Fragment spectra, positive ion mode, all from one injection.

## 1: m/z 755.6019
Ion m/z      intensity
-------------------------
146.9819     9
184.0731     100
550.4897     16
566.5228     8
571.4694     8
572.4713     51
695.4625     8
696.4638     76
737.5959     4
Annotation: Likely formula C43H83N2O6P ([M+H]+, ion C43H84N2O6P+). Class: Sphingolipids. It comes off at 6.0 min.
Assigned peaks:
184.0731 C5H15NO4P+

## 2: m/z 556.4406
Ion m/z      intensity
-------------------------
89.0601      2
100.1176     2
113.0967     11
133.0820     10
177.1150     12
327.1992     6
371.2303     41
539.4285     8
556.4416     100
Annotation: Composition C28H62NO9+; not identified further. Class: Organooxygen compounds. It comes off at 5.0 min.
Assigned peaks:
89.0601 C4H9O2+
113.0967 C7H13O+
177.1150 C11H15NO+•
371.2303 C16H35O9+
556.4416 C28H62NO9+ (precursor)

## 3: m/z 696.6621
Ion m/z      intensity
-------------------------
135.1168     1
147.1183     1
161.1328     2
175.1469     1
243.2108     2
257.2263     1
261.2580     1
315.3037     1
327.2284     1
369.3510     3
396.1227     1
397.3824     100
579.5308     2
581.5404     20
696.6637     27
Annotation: [M+NH4]+ of C47H82O2: SE 29:1/18:1, CCCCCCCCC=CCCCCCCCC(=O)OC1CCC2(C)C(=CCC3C2CCC2(C)C(C(C)CCC(CC)C(C)C)CCC32)C1, or an isomer much like it. Class: Steroids and steroid derivatives. It comes off at 11.1 min.
Assigned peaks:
397.3824 C29H49+
696.6637 C47H86NO2+ (precursor)
Structure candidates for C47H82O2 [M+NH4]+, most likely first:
SE 29:1/18:1, CCCCCCCCC=CCCCCCCCC(=O)OC1CCC2(C)C(=CCC3C2CCC2(C)C(C(C)CCC(CC)C(C)C)CCC32)C1 28%
not listed 72%

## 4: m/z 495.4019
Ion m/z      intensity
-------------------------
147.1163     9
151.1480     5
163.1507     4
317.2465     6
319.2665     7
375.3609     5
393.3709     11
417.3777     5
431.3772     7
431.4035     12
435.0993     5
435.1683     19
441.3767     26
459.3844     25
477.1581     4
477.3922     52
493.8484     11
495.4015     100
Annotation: Composition C30H55O5+; not identified further. It comes off at 1.8 min.
Assigned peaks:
147.1163 C11H15+
151.1480 C11H19+
375.3609 C26H47O+
393.3709 C26H49O2+
459.3844 C30H51O3+ loss of 2 H2O
477.3922 C30H53O4+ loss of H2O
495.4015 C30H55O5+ (precursor)

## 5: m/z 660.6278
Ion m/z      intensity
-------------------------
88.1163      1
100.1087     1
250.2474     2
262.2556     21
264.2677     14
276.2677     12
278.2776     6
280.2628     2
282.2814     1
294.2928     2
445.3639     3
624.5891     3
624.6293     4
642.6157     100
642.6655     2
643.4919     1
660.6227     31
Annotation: Likely formula C43H81NO3 ([M+H]+, ion C43H82NO3+). Class: Sphingolipids. It comes off at 8.3 min.
Assigned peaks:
264.2677 C18H34N+
276.2677 C19H34N+
642.6157 C43H80NO2+ loss of H2O
660.6227 C43H82NO3+ (precursor)

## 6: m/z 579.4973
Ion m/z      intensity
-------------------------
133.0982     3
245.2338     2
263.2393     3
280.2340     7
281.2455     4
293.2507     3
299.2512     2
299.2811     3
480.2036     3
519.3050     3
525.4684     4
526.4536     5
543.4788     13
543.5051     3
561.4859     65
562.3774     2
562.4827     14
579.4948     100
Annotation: Composition C36H67O5+; not identified further. It comes off at 3.9 min.
Assigned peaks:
525.4684 C36H61O2+ loss of 3 H2O
543.4788 C36H63O3+ loss of 2 H2O
561.4859 C36H65O4+ loss of H2O
579.4948 C36H67O5+ (precursor)

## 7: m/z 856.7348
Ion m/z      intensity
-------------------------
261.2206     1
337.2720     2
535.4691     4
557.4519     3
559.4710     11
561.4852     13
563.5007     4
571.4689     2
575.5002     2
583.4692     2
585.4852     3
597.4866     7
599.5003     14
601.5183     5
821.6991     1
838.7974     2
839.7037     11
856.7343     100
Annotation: Composition C54H98NO6+; not identified further. Class: Glycerolipids. It comes off at 9.9 min.
Assigned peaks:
261.2206 C18H29O+
337.2720 C21H37O3+
535.4691 C34H63O4+
559.4710 C36H63O4+
561.4852 C36H65O4+
563.5007 C36H67O4+
571.4689 C37H63O4+
575.5002 C37H67O4+
583.4692 C38H63O4+
585.4852 C38H65O4+
597.4866 C39H65O4+
599.5003 C39H67O4+
601.5183 C39H69O4+
821.6991 C54H93O5+ loss of H2O + NH3
856.7343 C54H98NO6+ (precursor)

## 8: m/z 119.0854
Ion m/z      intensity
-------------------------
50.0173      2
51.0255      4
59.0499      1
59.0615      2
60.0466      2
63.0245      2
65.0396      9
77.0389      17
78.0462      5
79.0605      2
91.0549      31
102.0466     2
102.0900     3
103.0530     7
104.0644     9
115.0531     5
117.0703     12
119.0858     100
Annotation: Composition C9H11+; not identified further. Class: Benzene and substituted derivatives. Possibly formed in the source. It comes off at 0.6 min.
Assigned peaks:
65.0396 C5H5+ loss of C4H6
77.0389 C6H5+ loss of C3H6
78.0462 C6H6+•
91.0549 C7H7+ loss of C2H4
119.0858 C9H11+ (precursor)

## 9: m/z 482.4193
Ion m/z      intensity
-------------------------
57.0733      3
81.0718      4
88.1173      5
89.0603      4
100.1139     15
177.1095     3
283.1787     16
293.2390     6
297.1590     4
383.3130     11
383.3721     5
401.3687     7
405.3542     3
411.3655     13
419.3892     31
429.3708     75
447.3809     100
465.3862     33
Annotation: Likely formula C29H52O4 ([M+NH4]+, ion C29H56NO4+). It comes off at 3.0 min.
Assigned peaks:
411.3655 C29H47O+ loss of H9NO3
419.3892 C28H51O2+ loss of CH5NO2
429.3708 C29H49O2+ loss of 2 H2O + NH3
447.3809 C29H51O3+ loss of H2O + NH3

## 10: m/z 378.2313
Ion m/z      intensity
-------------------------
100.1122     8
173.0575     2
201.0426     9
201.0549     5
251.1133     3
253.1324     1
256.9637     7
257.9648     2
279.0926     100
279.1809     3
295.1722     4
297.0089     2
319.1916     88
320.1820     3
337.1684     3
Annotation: Unassigned. It comes off at 1.9 min.

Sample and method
Organism or sample type: Homo sapiens
Study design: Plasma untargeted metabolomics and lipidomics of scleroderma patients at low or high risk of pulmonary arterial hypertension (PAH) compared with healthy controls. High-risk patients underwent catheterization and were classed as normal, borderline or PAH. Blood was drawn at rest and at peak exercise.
This injection: clinical group: healthy control; method: reversed-phase LC-MS, positive mode, QTOF; material: plasma; treatment: rest
Study: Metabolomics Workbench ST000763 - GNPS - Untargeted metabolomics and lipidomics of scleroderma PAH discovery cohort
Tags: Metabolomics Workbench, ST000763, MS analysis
